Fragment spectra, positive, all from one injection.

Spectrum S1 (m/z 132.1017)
86.0762:13 86.0959:28[C5H12N+] 121.9641:7 132.1013:100[C6H14NO2+ precursor]
Annotation?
Likely formula C6H13NO2 ([M+H]+, ion C6H14NO2+). Elutes at 429 s.
Chance of each structure for C6H13NO2 [M+H]+: 0.30 Isoleucine, CCC(C)C(N)C(=O)O; 0.05 Leucine, CC(C)CC(N)C(=O)O; 0.65 other

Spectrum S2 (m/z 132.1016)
86.0967:58[C5H12N+] 91.9042:14 114.0860:16 121.9455:11 132.1010:100[C6H14NO2+ precursor]
Best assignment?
Likely formula C6H13NO2 ([M+H]+, ion C6H14NO2+). Elutes at 458 s.
Chance of each structure for C6H13NO2 [M+H]+: 0.30 Isoleucine, CCC(C)C(N)C(=O)O; 0.04 Leucine, CC(C)CC(N)C(=O)O; 0.66 other

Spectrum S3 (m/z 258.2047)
86.0962:16[C5H12N+] 95.0800:10 127.1036:10 128.1110:7 132.1008:100[C6H14NO2+] 198.1348:6 212.1993:16[C13H26NO+] 215.2013:4[C13H27O2+] 240.1932:14[C14H26NO2+] 252.0563:6
Best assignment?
Likely formula C14H27NO3 ([M+H]+, ion C14H28NO3+). Likely class: Carboxylic acids and derivatives. Elutes at 298 s.

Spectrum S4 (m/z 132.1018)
86.0968:46[C5H12N+] 115.0367:18 121.9741:6 132.1034:100[C6H14NO2+ precursor]
What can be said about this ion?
Likely formula C6H13NO2 ([M+H]+, ion C6H14NO2+). Elutes at 437 s.
Chance of each structure for C6H13NO2 [M+H]+: 0.30 Isoleucine, CCC(C)C(N)C(=O)O; 0.04 Leucine, CC(C)CC(N)C(=O)O; 0.66 other

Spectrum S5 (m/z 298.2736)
95.0852:13[C7H11+] 221.2248:5[C16H29+] 239.2371:39[C16H31O+] 240.2389:7 257.2466:100[C16H33O2+] 258.2494:19 275.2581:15 276.2627:7 298.2721:5[C18H36NO2+ precursor]
Best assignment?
Ion formula C18H36NO2+; adduct and structure open. Elutes at 458 s.

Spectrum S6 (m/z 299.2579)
95.0803:7 109.0974:11 111.1181:10[C8H15+] 123.1184:14[C9H15+] 126.1311:7 135.1165:6[C10H15+] 137.1348:7 143.1106:5 157.1154:7 189.1736:6 197.1471:6 225.1983:6 235.2424:12[C17H31+] 239.0612:5 245.2124:10[C14H29O3+] 257.2441:11[C16H33O2+] 263.2341:20[C18H31O+] 264.2401:8 279.2272:6 281.2470:23[C18H33O2+] 297.2433:7 299.2559:100[C18H35O3+ precursor]
Which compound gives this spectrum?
Ion formula C18H35O3+; adduct and structure open. Elutes at 390 s.

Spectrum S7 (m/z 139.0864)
96.0667:27 109.0763:36[C6H9N2+] 121.0773:16[C7H9N2+] 139.0860:100[C7H11N2O+ precursor]
Identity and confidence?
Likely formula C7H10N2O ([M+H]+, ion C7H11N2O+). Elutes at 256 s.
Chance of each structure for C7H10N2O [M+H]+: 0.10 2-[methyl(1H-pyrrol-3-yl)amino]acetaldehyde, CN(CC=O)c1cc[nH]c1; 0.04 1-methyl-4-(oxiran-2-ylmethyl)imidazole, Cn1cnc(CC2CO2)c1; 0.04 4,4a,5,8-tetrahydro-2H-pyrido[2,3-d][1,3]oxazine, C1=CNC2=NCOCC2C1; 0.82 other

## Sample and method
Organism: Staphylococcus epidermidis
Instrument: maXis
Study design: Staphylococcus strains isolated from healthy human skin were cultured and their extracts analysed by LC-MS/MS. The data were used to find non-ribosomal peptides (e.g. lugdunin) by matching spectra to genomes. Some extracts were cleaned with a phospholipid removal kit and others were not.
Extract: methanol
Medium: Tryptic Soy Broth
Material: bacterial culture supernatant extract
Setting: healthy human skin isolate
Study: Staphylococcus healthy skin isolates
